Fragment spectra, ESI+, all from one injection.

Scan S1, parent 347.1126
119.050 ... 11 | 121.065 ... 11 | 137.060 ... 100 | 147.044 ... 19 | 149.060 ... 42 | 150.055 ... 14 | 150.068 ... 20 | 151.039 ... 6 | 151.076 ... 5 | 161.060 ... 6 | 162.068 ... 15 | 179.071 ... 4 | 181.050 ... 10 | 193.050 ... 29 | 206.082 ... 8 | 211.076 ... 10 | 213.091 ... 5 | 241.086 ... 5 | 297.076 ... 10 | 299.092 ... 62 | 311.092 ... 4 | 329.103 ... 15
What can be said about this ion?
The ion is C18H19O7+. (p = 1.00). RT 597 s.
Peak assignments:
- 119.050: C8H7O+
- 121.065: C8H9O+
- 137.060: C8H9O2+
- 147.044: C9H7O2+
- 149.060: C9H9O2+
- 150.068: C9H10O2+•
- 151.039: C8H7O3+
- 151.076: C9H11O2+
- 161.060: C10H9O2+
- 162.068: C10H10O2+•
- 181.050: C9H9O4+
- 193.050: C10H9O4+
- 211.076: C14H11O2+
- 213.091: C14H13O2+
- 241.086: C15H13O3+
- 297.076: C17H13O5+ (CH6O2 lost)
- 299.092: C17H15O5+ (CH4O2 lost)
- 311.092: C18H15O5+ (2 H2O lost)
- 329.103: C18H17O6+ (H2O lost)
Ranked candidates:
- guaiacylglycerol-beta-vanillic acid ether, COc1cc(C(O)C(CO)Oc2ccc(C(=O)O)cc2OC)ccc1O as [M+H-H2O]+, p=0.27
- COc1cc(C2Oc3cc(C=O)cc(OC)c3OC2CO)ccc1O as [M+H]+, p=0.05
- COc1cc(C2Oc3c(OC)cc(C(=O)O)cc3C2CO)ccc1O as [M+H]+, p=0.05
- not listed, p=0.63

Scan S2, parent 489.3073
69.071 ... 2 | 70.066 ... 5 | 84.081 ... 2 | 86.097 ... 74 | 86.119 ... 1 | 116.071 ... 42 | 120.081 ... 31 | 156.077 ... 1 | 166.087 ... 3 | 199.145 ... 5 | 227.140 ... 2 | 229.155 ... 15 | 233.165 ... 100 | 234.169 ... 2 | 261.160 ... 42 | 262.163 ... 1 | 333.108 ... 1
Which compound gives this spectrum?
The ion is C26H41N4O5+. Likely class: Polypeptides. (p = 1.00). RT 597 s.
Peak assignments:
- 70.066: C4H8N+
- 86.097: C5H12N+
- 116.071: C5H10NO2+
- 120.081: C8H10N+
- 199.145: C10H19N2O2+
- 229.155: C11H21N2O3+
- 233.165: C14H21N2O+
- 261.160: C15H21N2O2+

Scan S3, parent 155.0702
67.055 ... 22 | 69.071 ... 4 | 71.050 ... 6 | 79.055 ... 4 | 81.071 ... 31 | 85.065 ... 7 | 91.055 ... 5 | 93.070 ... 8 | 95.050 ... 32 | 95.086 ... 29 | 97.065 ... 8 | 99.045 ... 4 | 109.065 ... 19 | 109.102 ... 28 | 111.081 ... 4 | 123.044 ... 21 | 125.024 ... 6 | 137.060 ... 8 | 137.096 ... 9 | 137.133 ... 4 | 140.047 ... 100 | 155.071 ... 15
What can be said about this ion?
The ion is C8H11O3+. Possibly formed in the source. (p = 1.00). RT 598 s.
Peak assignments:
- 67.055: C5H7+ (C3H4O3 lost)
- 69.071: C5H9+ (C3H2O3 lost)
- 71.050: C4H7O+ (C4H4O2 lost)
- 81.071: C6H9+ (C2H2O3 lost)
- 85.065: C5H9O+ (C3H2O2 lost)
- 91.055: C7H7+ (CH2O2 + H2O lost)
- 93.070: C7H9+ (CH2O3 lost)
- 95.050: C6H7O+ (C2H4O2 lost)
- 97.065: C6H9O+ (C2H2O2 lost)
- 99.045: C5H7O2+ (C3H4O lost)
- 109.065: C7H9O+ (CH2O2 lost)
- 123.044: C7H7O2+ (CH4O lost)
- 125.024: C6H5O3+ (C2H6 lost)
- 137.060: C8H9O2+ (H2O lost)
- 140.047: C7H8O3+•
- 155.071: precursor

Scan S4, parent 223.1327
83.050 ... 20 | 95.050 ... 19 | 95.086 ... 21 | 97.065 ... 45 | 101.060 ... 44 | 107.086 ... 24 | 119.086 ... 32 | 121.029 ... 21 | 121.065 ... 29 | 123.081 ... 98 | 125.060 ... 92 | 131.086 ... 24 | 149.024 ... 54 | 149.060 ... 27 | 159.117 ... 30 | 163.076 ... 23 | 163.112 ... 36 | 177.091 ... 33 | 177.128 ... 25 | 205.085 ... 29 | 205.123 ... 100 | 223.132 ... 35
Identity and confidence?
The ion is C13H19O3+. (p = 0.96). RT 599 s.
Peak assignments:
- 83.050: C5H7O+
- 95.050: C6H7O+
- 95.086: C7H11+
- 97.065: C6H9O+
- 101.060: C5H9O2+
- 107.086: C8H11+
- 119.086: C9H11+
- 121.029: C7H5O2+
- 121.065: C8H9O+
- 123.081: C8H11O+
- 125.060: C7H9O2+ (C6H10O lost)
- 131.086: C10H11+ (C3H8O3 lost)
- 149.060: C9H9O2+ (C4H10O lost)
- 159.117: C12H15+ (CH2O2 + H2O lost)
- 163.076: C10H11O2+ (C3H8O lost)
- 163.112: C11H15O+ (C2H4O2 lost)
- 177.091: C11H13O2+ (C2H6O lost)
- 177.128: C12H17O+ (CH2O2 lost)
- 205.123: C13H17O2+ (H2O lost)
- 223.132: precursor

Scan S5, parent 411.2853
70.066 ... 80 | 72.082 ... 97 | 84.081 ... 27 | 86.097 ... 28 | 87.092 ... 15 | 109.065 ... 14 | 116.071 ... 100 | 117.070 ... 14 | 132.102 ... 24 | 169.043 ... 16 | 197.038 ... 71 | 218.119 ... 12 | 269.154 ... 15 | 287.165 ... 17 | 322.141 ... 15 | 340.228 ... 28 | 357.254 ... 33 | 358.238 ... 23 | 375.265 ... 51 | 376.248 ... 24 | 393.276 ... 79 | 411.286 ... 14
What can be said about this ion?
C22H39N2O5+; most likely C22H38N2O5 as [M+H]+. No structure assigned. (p = 0.79). RT 599 s.
Peak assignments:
- 70.066: C4H8N+
- 72.082: C4H10N+
- 84.081: C5H10N+
- 86.097: C5H12N+
- 87.092: C4H11N2+
- 109.065: C7H9O+
- 116.071: C5H10NO2+
- 117.070: C9H9+
- 132.102: C6H14NO2+
- 218.119: C13H16NO2+
- 340.228: C22H30NO2+ (H9NO3 lost)
- 357.254: C22H33N2O2+ (3 H2O lost)
- 358.238: C22H32NO3+ (2 H2O + NH3 lost)
- 375.265: C22H35N2O3+ (2 H2O lost)
- 376.248: C22H34NO4+ (H2O + NH3 lost)
- 393.276: C22H37N2O4+ (H2O lost)
- 411.286: precursor

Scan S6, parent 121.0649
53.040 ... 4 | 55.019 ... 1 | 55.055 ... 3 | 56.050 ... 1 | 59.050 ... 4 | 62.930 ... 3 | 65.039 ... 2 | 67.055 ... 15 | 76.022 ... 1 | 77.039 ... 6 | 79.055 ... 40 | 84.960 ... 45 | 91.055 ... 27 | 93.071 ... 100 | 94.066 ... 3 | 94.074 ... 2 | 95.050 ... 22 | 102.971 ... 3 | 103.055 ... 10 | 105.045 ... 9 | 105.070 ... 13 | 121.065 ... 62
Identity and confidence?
The ion is C8H9O+. (p = 1.00). RT 599 s.
Peak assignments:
- 67.055: C5H7+ (C3H2O lost)
- 77.039: C6H5+ (C2H4O lost)
- 79.055: C6H7+ (C2H2O lost)
- 91.055: C7H7+ (CH2O lost)
- 93.071: C7H9+ (CO lost)
- 95.050: C6H7O+ (C2H2 lost)
- 103.055: C8H7+ (H2O lost)
- 121.065: precursor

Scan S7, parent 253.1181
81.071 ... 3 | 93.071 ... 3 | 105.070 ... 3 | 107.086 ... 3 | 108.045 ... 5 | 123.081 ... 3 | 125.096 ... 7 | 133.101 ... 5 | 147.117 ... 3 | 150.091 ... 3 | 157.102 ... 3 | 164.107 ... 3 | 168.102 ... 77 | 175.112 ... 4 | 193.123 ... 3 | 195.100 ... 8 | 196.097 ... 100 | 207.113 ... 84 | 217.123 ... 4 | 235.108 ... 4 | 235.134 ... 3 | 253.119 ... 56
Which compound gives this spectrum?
C12H17N2O4+; most likely C12H16N2O4 as [M+H]+. No structure assigned. Likely class: Carboxylic acids and derivatives. (p = 0.97). RT 600 s.
Peak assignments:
- 108.045: C6H6NO+
- 125.096: C8H13O+
- 133.101: C10H13+
- 168.102: C9H14NO2+ (C3H3NO2 lost)
- 196.097: C10H14NO3+ (C2H3NO lost)
- 207.113: C11H15N2O2+ (CH2O2 lost)
- 253.119: precursor
Ranked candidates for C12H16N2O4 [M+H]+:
- CCCCc1cnc(C(=O)NCC(=O)O)c(O)c1 (in silico), p=0.11
- CC(O)CCc1ccc(C(=O)NCC(=O)O)nc1 (in silico), p=0.03
- not listed, p=0.86

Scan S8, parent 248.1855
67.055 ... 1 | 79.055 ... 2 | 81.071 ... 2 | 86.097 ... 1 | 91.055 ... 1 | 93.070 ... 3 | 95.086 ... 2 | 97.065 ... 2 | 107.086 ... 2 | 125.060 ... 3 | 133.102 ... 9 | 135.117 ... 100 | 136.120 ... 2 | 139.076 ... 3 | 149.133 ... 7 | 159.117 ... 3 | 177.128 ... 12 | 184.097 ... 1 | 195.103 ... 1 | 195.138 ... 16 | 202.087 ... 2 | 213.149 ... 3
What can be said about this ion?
C12H26NO4+; most likely C12H22O4 as [M+NH4]+. No structure assigned. (p = 0.98). RT 600 s.
Peak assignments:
- 133.102: C10H13+
- 135.117: C10H15+
- 149.133: C11H17+ (CH9NO4 lost)
- 177.128: C12H17O+ (H9NO3 lost)
- 195.138: C12H19O2+ (2 H2O + NH3 lost)

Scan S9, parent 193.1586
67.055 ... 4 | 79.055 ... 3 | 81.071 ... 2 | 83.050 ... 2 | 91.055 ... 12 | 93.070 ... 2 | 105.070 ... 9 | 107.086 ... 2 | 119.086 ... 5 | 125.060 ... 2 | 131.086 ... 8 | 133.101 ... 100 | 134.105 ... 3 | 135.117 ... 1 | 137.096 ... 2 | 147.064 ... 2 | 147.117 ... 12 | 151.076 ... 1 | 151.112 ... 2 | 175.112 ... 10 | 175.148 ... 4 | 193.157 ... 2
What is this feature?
The ion is C13H21O+. (p = 1.00). RT 600 s.
Peak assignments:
- 67.055: C5H7+
- 91.055: C7H7+
- 105.070: C8H9+ (C5H12O lost)
- 119.086: C9H11+ (C4H10O lost)
- 131.086: C10H11+ (C3H10O lost)
- 133.101: C10H13+ (C3H8O lost)
- 147.117: C11H15+ (C2H6O lost)
- 175.148: C13H19+ (H2O lost)
- 193.157: precursor

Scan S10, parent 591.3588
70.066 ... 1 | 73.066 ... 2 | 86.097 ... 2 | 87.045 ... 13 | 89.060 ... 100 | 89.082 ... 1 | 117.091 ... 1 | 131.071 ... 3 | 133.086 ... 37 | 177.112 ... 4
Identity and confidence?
Tentative: HO-PEG13-OH (C26H54O14, [M+H]+), OCCOCCOCCOCCOCCOCCOCCOCCOCCOCCOCCOCCOCCO, or a close isomer. RT 601 s.
Peak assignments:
- 87.045: C4H7O2+
- 89.060: C4H9O2+
- 117.091: C6H13O2+
- 131.071: C6H11O3+
- 133.086: C6H13O3+
- 177.112: C8H17O4+

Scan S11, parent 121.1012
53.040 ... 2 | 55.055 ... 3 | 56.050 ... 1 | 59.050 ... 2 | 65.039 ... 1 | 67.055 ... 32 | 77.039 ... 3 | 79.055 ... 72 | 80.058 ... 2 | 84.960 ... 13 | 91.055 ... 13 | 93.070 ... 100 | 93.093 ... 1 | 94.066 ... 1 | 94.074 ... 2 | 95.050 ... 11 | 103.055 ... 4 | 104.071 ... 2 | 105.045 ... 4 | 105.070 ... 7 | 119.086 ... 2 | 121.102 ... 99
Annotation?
The ion is C9H13+. (p = 1.00). RT 601 s.
Peak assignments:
- 67.055: C5H7+ (C4H6 lost)
- 79.055: C6H7+ (C3H6 lost)
- 91.055: C7H7+ (C2H6 lost)
- 93.070: C7H9+ (C2H4 lost)
- 105.070: C8H9+ (CH4 lost)
- 121.102: precursor

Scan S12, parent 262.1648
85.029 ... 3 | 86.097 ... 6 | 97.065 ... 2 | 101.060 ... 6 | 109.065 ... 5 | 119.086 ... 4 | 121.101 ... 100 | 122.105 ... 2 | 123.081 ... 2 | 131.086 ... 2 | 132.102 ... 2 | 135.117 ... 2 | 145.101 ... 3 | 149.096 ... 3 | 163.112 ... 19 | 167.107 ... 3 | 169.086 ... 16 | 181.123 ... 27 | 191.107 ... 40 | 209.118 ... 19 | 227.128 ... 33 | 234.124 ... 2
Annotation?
C12H24NO5+; most likely C12H20O5 as [M+NH4]+. No structure assigned. (p = 0.97). RT 601 s.
Peak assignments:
- 101.060: C5H9O2+
- 109.065: C7H9O+
- 121.101: C9H13+
- 163.112: C11H15O+ (CH9NO4 lost)
- 169.086: C9H13O3+ (C3H11NO2 lost)
- 181.123: C11H17O2+ (CH7NO3 lost)
- 191.107: C12H15O2+ (H9NO3 lost)
- 209.118: C12H17O3+ (2 H2O + NH3 lost)
- 227.128: C12H19O4+ (H2O + NH3 lost)

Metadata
Species: Mus musculus
Acquired on: Q-Exactive
Study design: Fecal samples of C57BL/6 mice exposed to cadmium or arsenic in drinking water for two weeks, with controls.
Method: nanoLC Q-Exactive positive DDA
Strain: C57BL/6
Material: feces
Time: 2 weeks exposure
Medium: drinking water
Project: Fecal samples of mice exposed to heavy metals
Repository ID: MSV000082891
